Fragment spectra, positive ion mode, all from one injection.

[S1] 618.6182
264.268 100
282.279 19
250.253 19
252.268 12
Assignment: Lipid: Cer 18:1;O2/23:0 (C41H81NO3, [M+H-H2O]+). Double-bond positions are not determined. Eluted at 64.2 min.
Fragment ions: m/z 250.253 C17H32N+; m/z 252.268 C17H34N+; m/z 264.268 C18H34N+; m/z 282.279 C18H36NO+

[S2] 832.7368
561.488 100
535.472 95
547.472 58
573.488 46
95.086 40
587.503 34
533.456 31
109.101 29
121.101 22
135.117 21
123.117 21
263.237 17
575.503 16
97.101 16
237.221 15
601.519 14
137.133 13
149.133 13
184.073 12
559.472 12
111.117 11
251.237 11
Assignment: Lipid: TG 49:3 (C52H94O6, [M+NH4]+). Only the total of carbons and double bonds is known. Eluted at 68.9 min.
Fragment ions: m/z 95.086 C7H11+; m/z 97.101 C7H13+; m/z 109.101 C8H13+; m/z 111.117 C8H15+; m/z 121.101 C9H13+; m/z 123.117 C9H15+; m/z 135.117 C10H15+; m/z 137.133 C10H17+; m/z 149.133 C11H17+; m/z 237.221 C16H29O+; m/z 251.237 C17H31O+; m/z 263.237 C18H31O+; m/z 533.456 C34H61O4+; m/z 535.472 C34H63O4+; m/z 547.472 C35H63O4+; m/z 559.472 C36H63O4+; m/z 561.488 C36H65O4+; m/z 573.488 C37H65O4+; m/z 575.503 C37H67O4+; m/z 587.503 C38H67O4+; m/z 601.519 C39H69O4+

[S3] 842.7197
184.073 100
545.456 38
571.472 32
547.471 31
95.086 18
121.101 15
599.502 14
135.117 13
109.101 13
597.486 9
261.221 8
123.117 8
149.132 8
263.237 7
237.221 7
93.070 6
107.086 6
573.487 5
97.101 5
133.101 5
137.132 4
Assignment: triacylglycerol; TG 50:5; C53H92O6; [M+NH4]+. Eluted at 67.7 min.
Fragment ions: m/z 93.070 C7H9+; m/z 95.086 C7H11+; m/z 97.101 C7H13+; m/z 107.086 C8H11+; m/z 109.101 C8H13+; m/z 121.101 C9H13+; m/z 123.117 C9H15+; m/z 133.101 C10H13+; m/z 135.117 C10H15+; m/z 137.132 C10H17+; m/z 149.132 C11H17+; m/z 237.221 C16H29O+; m/z 261.221 C18H29O+; m/z 263.237 C18H31O+; m/z 545.456 C35H61O4+; m/z 547.471 C35H63O4+; m/z 571.472 C37H63O4+; m/z 573.487 C37H65O4+; m/z 597.486 C39H65O4+; m/z 599.502 C39H67O4+

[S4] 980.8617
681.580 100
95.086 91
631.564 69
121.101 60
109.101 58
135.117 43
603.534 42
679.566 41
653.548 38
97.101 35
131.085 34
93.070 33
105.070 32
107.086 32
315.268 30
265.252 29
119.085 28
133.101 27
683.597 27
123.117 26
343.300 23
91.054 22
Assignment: [M+NH4]+ of TG 60:6, C63H110O6 (rule-based lipid annotation). Eluted at 71.5 min.
Fragment ions: m/z 91.054 C7H7+; m/z 93.070 C7H9+; m/z 95.086 C7H11+; m/z 97.101 C7H13+; m/z 105.070 C8H9+; m/z 107.086 C8H11+; m/z 109.101 C8H13+; m/z 119.085 C9H11+; m/z 121.101 C9H13+; m/z 123.117 C9H15+; m/z 131.085 C10H11+; m/z 133.101 C10H13+; m/z 135.117 C10H15+; m/z 265.252 C18H33O+; m/z 315.268 C22H35O+; m/z 343.300 C24H39O+; m/z 603.534 C39H71O4+; m/z 631.564 C41H75O4+; m/z 653.548 C43H73O4+; m/z 679.566 C45H75O4+; m/z 681.580 C45H77O4+; m/z 683.597 C45H79O4+

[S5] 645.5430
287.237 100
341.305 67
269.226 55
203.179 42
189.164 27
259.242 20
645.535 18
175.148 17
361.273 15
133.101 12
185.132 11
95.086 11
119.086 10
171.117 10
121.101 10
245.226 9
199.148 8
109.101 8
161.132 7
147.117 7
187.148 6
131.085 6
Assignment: Ion C41H73O5+, likely [M+H]+ of C41H72O5; structure open. Eluted at 60.5 min.
Fragment ions: m/z 95.086 C7H11+; m/z 109.101 C8H13+; m/z 119.086 C9H11+; m/z 121.101 C9H13+; m/z 131.085 C10H11+; m/z 133.101 C10H13+; m/z 147.117 C11H15+; m/z 161.132 C12H17+; m/z 171.117 C13H15+; m/z 175.148 C13H19+; m/z 185.132 C14H17+; m/z 187.148 C14H19+; m/z 189.164 C14H21+; m/z 199.148 C15H19+; m/z 203.179 C15H23+; m/z 245.226 C18H29+; m/z 259.242 C19H31+; m/z 269.226 C20H29+; m/z 287.237 C20H31O+; m/z 341.305 C21H41O3+; m/z 361.273 C23H37O3+

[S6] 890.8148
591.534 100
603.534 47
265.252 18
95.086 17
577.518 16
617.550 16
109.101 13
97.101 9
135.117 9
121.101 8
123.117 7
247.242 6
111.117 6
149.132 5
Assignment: Lipid: TG 53:2 (C56H104O6, [M+NH4]+). Eluted at 71.2 min.
Fragment ions: m/z 95.086 C7H11+; m/z 97.101 C7H13+; m/z 109.101 C8H13+; m/z 111.117 C8H15+; m/z 121.101 C9H13+; m/z 123.117 C9H15+; m/z 135.117 C10H15+; m/z 149.132 C11H17+; m/z 247.242 C18H31+; m/z 265.252 C18H33O+; m/z 577.518 C37H69O4+; m/z 591.534 C38H71O4+; m/z 603.534 C39H71O4+; m/z 617.550 C40H73O4+

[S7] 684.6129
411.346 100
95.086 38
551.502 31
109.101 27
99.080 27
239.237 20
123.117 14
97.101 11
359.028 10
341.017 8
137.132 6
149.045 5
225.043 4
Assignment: [M+NH4]+ of TG 38:0, C41H78O6 (rule-based lipid annotation). Eluted at 65.5 min.
Fragment ions: m/z 95.086 C7H11+; m/z 97.101 C7H13+; m/z 99.080 C6H11O+; m/z 109.101 C8H13+; m/z 123.117 C9H15+; m/z 137.132 C10H17+; m/z 149.045 C5H9O5+; m/z 239.237 C16H31O+; m/z 411.346 C25H47O4+; m/z 551.502 C35H67O4+

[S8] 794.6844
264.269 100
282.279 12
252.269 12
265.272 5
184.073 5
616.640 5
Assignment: Ion C48H92NO7+, likely [M+H-H2O]+ of C48H93NO8; structure open. Likely class: Sphingolipids. Eluted at 62.6 min.
Fragment ions: m/z 252.269 C17H34N+; m/z 264.269 C18H34N+; m/z 282.279 C18H36NO+; m/z 616.640 C42H82NO+

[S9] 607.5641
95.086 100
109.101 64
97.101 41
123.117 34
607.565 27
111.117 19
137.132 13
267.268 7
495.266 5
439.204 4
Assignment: Ion formula C39H75O4+; adduct and structure open. Eluted at 64.4 min.
Fragment ions: m/z 95.086 C7H11+; m/z 97.101 C7H13+; m/z 109.101 C8H13+; m/z 111.117 C8H15+; m/z 123.117 C9H15+; m/z 137.132 C10H17+; m/z 267.268 C18H35O+; m/z 607.565 C39H75O4+ (precursor)

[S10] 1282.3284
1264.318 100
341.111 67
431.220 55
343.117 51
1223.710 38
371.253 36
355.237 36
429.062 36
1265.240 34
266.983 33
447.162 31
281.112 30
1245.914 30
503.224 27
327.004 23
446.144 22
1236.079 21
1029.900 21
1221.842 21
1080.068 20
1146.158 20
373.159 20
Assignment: Ion formula C63H58Cl2N9O17+; adduct and structure open. Eluted at 65.6 min.
Fragment ions: m/z 1264.318 C63H56Cl2N9O16+ (loss of H2O)

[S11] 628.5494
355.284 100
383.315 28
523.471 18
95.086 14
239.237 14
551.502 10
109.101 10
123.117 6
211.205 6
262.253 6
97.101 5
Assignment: Ion C37H74NO6+, likely [M+NH4]+ of C37H70O6; structure open. Eluted at 61.9 min.
Fragment ions: m/z 95.086 C7H11+; m/z 97.101 C7H13+; m/z 109.101 C8H13+; m/z 123.117 C9H15+; m/z 211.205 C14H27O+; m/z 239.237 C16H31O+; m/z 262.253 C18H32N+; m/z 355.284 C21H39O4+; m/z 383.315 C23H43O4+; m/z 523.471 C33H63O4+; m/z 551.502 C35H67O4+ (loss of C2H7NO2)

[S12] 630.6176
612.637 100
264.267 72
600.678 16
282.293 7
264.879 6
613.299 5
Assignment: Lipid: Cer 18:1;O2/24:1 (C42H81NO3, [M+H-H2O]+). Eluted at 62.8 min.
Fragment ions: m/z 264.267 C18H34N+

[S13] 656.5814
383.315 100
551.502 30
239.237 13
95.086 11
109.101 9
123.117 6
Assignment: Ion C39H78NO6+, likely [M+NH4]+ of C39H74O6; structure open. Likely class: Glycerolipids. Eluted at 64.0 min.
Fragment ions: m/z 95.086 C7H11+; m/z 109.101 C8H13+; m/z 123.117 C9H15+; m/z 239.237 C16H31O+; m/z 383.315 C23H43O4+; m/z 551.502 C35H67O4+

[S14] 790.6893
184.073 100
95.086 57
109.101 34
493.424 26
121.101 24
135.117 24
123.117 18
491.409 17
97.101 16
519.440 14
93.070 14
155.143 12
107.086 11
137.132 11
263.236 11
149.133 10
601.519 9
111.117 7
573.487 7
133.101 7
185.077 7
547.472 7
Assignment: Level 3: TG 46:3 | C49H88O6 | [M+NH4]+. Eluted at 67.2 min.
Fragment ions: m/z 93.070 C7H9+; m/z 95.086 C7H11+; m/z 97.101 C7H13+; m/z 107.086 C8H11+; m/z 109.101 C8H13+; m/z 111.117 C8H15+; m/z 121.101 C9H13+; m/z 123.117 C9H15+; m/z 133.101 C10H13+; m/z 135.117 C10H15+; m/z 137.132 C10H17+; m/z 149.133 C11H17+; m/z 155.143 C10H19O+; m/z 263.236 C18H31O+; m/z 491.409 C31H55O4+; m/z 493.424 C31H57O4+; m/z 519.440 C33H59O4+; m/z 547.472 C35H63O4+; m/z 573.487 C37H65O4+; m/z 601.519 C39H69O4+

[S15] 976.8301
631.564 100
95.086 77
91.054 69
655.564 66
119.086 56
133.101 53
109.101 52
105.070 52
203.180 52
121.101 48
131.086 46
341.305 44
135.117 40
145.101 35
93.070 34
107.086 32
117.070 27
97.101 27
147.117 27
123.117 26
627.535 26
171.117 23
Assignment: Lipid: TG 60:8 (C63H106O6, [M+NH4]+). Eluted at 70.7 min.
Fragment ions: m/z 91.054 C7H7+; m/z 93.070 C7H9+; m/z 95.086 C7H11+; m/z 97.101 C7H13+; m/z 105.070 C8H9+; m/z 107.086 C8H11+; m/z 109.101 C8H13+; m/z 117.070 C9H9+; m/z 119.086 C9H11+; m/z 121.101 C9H13+; m/z 123.117 C9H15+; m/z 131.086 C10H11+; m/z 133.101 C10H13+; m/z 135.117 C10H15+; m/z 145.101 C11H13+; m/z 147.117 C11H15+; m/z 171.117 C13H15+; m/z 203.180 C15H23+; m/z 341.305 C21H41O3+; m/z 627.535 C41H71O4+; m/z 631.564 C41H75O4+; m/z 655.564 C43H75O4+

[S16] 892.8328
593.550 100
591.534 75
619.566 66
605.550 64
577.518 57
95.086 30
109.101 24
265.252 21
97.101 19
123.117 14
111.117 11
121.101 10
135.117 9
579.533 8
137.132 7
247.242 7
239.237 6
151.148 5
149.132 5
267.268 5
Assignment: Lipid: TG 53:1 (C56H106O6, [M+NH4]+). Eluted at 71.9 min.
Fragment ions: m/z 95.086 C7H11+; m/z 97.101 C7H13+; m/z 109.101 C8H13+; m/z 111.117 C8H15+; m/z 121.101 C9H13+; m/z 123.117 C9H15+; m/z 135.117 C10H15+; m/z 137.132 C10H17+; m/z 149.132 C11H17+; m/z 151.148 C11H19+; m/z 239.237 C16H31O+; m/z 247.242 C18H31+; m/z 265.252 C18H33O+; m/z 267.268 C18H35O+; m/z 577.518 C37H69O4+; m/z 579.533 C37H71O4+; m/z 591.534 C38H71O4+; m/z 593.550 C38H73O4+; m/z 605.550 C39H73O4+; m/z 619.566 C40H75O4+

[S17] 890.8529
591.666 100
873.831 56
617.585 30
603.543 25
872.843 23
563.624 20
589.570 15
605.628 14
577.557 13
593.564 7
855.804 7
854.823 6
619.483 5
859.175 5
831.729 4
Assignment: Ion formula C57H112NO5+; adduct and structure open. Eluted at 72.7 min.
Fragment ions: m/z 577.557 C38H73O3+; m/z 617.585 C41H77O3+; m/z 872.843 C57H110NO4+ (loss of H2O)

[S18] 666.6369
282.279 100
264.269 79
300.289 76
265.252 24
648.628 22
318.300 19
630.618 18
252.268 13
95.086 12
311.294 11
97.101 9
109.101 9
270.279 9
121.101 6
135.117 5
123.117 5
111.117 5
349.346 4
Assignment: Ion C42H84NO4+, likely [M+H]+ of C42H83NO4; structure open. Eluted at 61.7 min.
Fragment ions: m/z 95.086 C7H11+; m/z 97.101 C7H13+; m/z 109.101 C8H13+; m/z 111.117 C8H15+; m/z 121.101 C9H13+; m/z 123.117 C9H15+; m/z 135.117 C10H15+; m/z 252.268 C17H34N+; m/z 264.269 C18H34N+; m/z 265.252 C18H33O+; m/z 270.279 C17H36NO+; m/z 282.279 C18H36NO+; m/z 300.289 C18H38NO2+; m/z 311.294 C20H39O2+; m/z 318.300 C18H40NO3+; m/z 349.346 C24H45O+; m/z 630.618 C42H80NO2+ (loss of 2 H2O); m/z 648.628 C42H82NO3+ (loss of H2O)

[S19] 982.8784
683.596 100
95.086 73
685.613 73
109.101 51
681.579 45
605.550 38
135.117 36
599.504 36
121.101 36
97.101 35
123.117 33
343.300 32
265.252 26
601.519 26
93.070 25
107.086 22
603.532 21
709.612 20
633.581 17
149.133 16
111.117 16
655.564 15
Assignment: [M+NH4]+ of TG 60:5, C63H112O6 (rule-based lipid annotation). Eluted at 72.0 min.
Fragment ions: m/z 93.070 C7H9+; m/z 95.086 C7H11+; m/z 97.101 C7H13+; m/z 107.086 C8H11+; m/z 109.101 C8H13+; m/z 111.117 C8H15+; m/z 121.101 C9H13+; m/z 123.117 C9H15+; m/z 135.117 C10H15+; m/z 149.133 C11H17+; m/z 265.252 C18H33O+; m/z 343.300 C24H39O+; m/z 599.504 C39H67O4+; m/z 601.519 C39H69O4+; m/z 603.532 C39H71O4+; m/z 605.550 C39H73O4+; m/z 633.581 C41H77O4+; m/z 655.564 C43H75O4+; m/z 681.579 C45H77O4+; m/z 683.596 C45H79O4+; m/z 685.613 C45H81O4+; m/z 709.612 C47H81O4+

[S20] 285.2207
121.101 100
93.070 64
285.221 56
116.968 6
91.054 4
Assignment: Ion formula C20H29O+; adduct and structure open. Eluted at 60.2 min.
Fragment ions: m/z 91.054 C7H7+; m/z 93.070 C7H9+; m/z 121.101 C9H13+; m/z 285.221 C20H29O+ (precursor)

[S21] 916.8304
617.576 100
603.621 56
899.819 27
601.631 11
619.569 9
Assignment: Ion formula C58H110NO6+; adduct and structure open. Likely class: Glycerolipids. Eluted at 71.3 min.
Fragment ions: m/z 601.631 C42H81O+; m/z 617.576 C40H75NO3+•

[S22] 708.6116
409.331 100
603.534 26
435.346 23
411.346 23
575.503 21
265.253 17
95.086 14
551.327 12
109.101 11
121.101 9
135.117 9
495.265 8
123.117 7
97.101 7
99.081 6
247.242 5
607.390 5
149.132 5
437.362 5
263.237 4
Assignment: [M+NH4]+ of TG 40:2, C43H78O6 (rule-based lipid annotation). Eluted at 64.3 min.
Fragment ions: m/z 95.086 C7H11+; m/z 97.101 C7H13+; m/z 99.081 C6H11O+; m/z 109.101 C8H13+; m/z 121.101 C9H13+; m/z 123.117 C9H15+; m/z 135.117 C10H15+; m/z 149.132 C11H17+; m/z 247.242 C18H31+; m/z 263.237 C18H31O+; m/z 265.253 C18H33O+; m/z 409.331 C25H45O4+; m/z 411.346 C25H47O4+; m/z 435.346 C27H47O4+; m/z 437.362 C27H49O4+; m/z 575.503 C37H67O4+; m/z 603.534 C39H71O4+

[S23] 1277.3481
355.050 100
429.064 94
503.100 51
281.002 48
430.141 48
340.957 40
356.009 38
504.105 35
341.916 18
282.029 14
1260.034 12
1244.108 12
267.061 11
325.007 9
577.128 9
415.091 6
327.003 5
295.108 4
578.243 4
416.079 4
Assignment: Unknown. Eluted at 69.6 min.

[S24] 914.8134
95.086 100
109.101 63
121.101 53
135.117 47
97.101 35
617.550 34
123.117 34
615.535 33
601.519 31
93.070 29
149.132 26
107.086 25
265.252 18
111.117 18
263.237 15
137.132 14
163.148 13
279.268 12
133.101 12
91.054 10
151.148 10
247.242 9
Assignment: [M+NH4]+ of TG 55:4, C58H104O6 (rule-based lipid annotation). Eluted at 70.6 min.
Fragment ions: m/z 91.054 C7H7+; m/z 93.070 C7H9+; m/z 95.086 C7H11+; m/z 97.101 C7H13+; m/z 107.086 C8H11+; m/z 109.101 C8H13+; m/z 111.117 C8H15+; m/z 121.101 C9H13+; m/z 123.117 C9H15+; m/z 133.101 C10H13+; m/z 135.117 C10H15+; m/z 137.132 C10H17+; m/z 149.132 C11H17+; m/z 151.148 C11H19+; m/z 163.148 C12H19+; m/z 247.242 C18H31+; m/z 263.237 C18H31O+; m/z 265.252 C18H33O+; m/z 279.268 C19H35O+; m/z 601.519 C39H69O4+; m/z 615.535 C40H71O4+; m/z 617.550 C40H73O4+

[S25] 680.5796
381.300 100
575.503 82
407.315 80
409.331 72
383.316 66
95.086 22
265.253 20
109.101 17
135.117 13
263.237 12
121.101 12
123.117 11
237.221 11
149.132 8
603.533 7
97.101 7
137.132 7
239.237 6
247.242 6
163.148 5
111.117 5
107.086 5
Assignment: triacylglycerol; TG 38:2; C41H74O6; [M+NH4]+. Sum composition; the individual chains are not resolved. Eluted at 62.5 min.
Fragment ions: m/z 95.086 C7H11+; m/z 97.101 C7H13+; m/z 107.086 C8H11+; m/z 109.101 C8H13+; m/z 111.117 C8H15+; m/z 121.101 C9H13+; m/z 123.117 C9H15+; m/z 135.117 C10H15+; m/z 137.132 C10H17+; m/z 149.132 C11H17+; m/z 163.148 C12H19+; m/z 237.221 C16H29O+; m/z 239.237 C16H31O+; m/z 247.242 C18H31+; m/z 263.237 C18H31O+; m/z 265.253 C18H33O+; m/z 381.300 C23H41O4+; m/z 383.316 C23H43O4+; m/z 407.315 C25H43O4+; m/z 409.331 C25H45O4+; m/z 575.503 C37H67O4+; m/z 603.533 C39H71O4+ (loss of C2H7NO2)

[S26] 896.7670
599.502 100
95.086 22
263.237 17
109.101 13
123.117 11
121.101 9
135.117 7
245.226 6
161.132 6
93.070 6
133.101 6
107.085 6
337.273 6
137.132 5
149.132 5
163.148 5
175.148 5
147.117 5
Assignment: [M+NH4]+ of TG 54:6, C57H98O6 (rule-based lipid annotation). Eluted at 68.7 min.
Fragment ions: m/z 93.070 C7H9+; m/z 95.086 C7H11+; m/z 107.085 C8H11+; m/z 109.101 C8H13+; m/z 121.101 C9H13+; m/z 123.117 C9H15+; m/z 133.101 C10H13+; m/z 135.117 C10H15+; m/z 137.132 C10H17+; m/z 147.117 C11H15+; m/z 149.132 C11H17+; m/z 161.132 C12H17+; m/z 163.148 C12H19+; m/z 175.148 C13H19+; m/z 245.226 C18H29+; m/z 263.237 C18H31O+; m/z 337.273 C21H37O3+; m/z 599.502 C39H67O4+

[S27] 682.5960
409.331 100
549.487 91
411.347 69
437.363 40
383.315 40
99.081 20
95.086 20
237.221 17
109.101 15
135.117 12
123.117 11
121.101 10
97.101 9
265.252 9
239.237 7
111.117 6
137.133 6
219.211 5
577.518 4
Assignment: Lipid: TG 38:1 (C41H76O6, [M+NH4]+). Eluted at 63.9 min.
Fragment ions: m/z 95.086 C7H11+; m/z 97.101 C7H13+; m/z 99.081 C6H11O+; m/z 109.101 C8H13+; m/z 111.117 C8H15+; m/z 121.101 C9H13+; m/z 123.117 C9H15+; m/z 135.117 C10H15+; m/z 137.133 C10H17+; m/z 219.211 C16H27+; m/z 237.221 C16H29O+; m/z 239.237 C16H31O+; m/z 265.252 C18H33O+; m/z 383.315 C23H43O4+; m/z 409.331 C25H45O4+; m/z 411.347 C25H47O4+; m/z 437.363 C27H49O4+; m/z 549.487 C35H65O4+; m/z 577.518 C37H69O4+

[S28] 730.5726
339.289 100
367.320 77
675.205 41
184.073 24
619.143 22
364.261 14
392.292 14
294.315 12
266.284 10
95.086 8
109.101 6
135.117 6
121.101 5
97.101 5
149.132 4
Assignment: Ion formula C41H81NO7P+; adduct and structure open. Eluted at 61.9 min.
Fragment ions: m/z 95.086 C7H11+; m/z 97.101 C7H13+; m/z 109.101 C8H13+; m/z 121.101 C9H13+; m/z 135.117 C10H15+; m/z 149.132 C11H17+; m/z 184.073 C5H15NO4P+; m/z 266.284 C18H36N+; m/z 294.315 C20H40N+; m/z 339.289 C21H39O3+; m/z 364.261 C18H39NO4P+; m/z 367.320 C23H43O3+; m/z 392.292 C20H43NO4P+

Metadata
Organism or sample type: Mus musculus
Instrument: LTQ Orbitrap Velos Pro
Study design: Lipidomics of mouse lung after infection with wild-type or mutant H7N9 influenza virus, compared with mock inoculation. Lungs were collected at 1, 2, 4 and 7 days after infection with about 5 biological replicates per group.
This injection: method: lipidomics LC-MS/MS positive mode, LTQ Orbitrap Velos Pro; material: lung; treatment: mock inoculation (PBS); time: 7 days
Project: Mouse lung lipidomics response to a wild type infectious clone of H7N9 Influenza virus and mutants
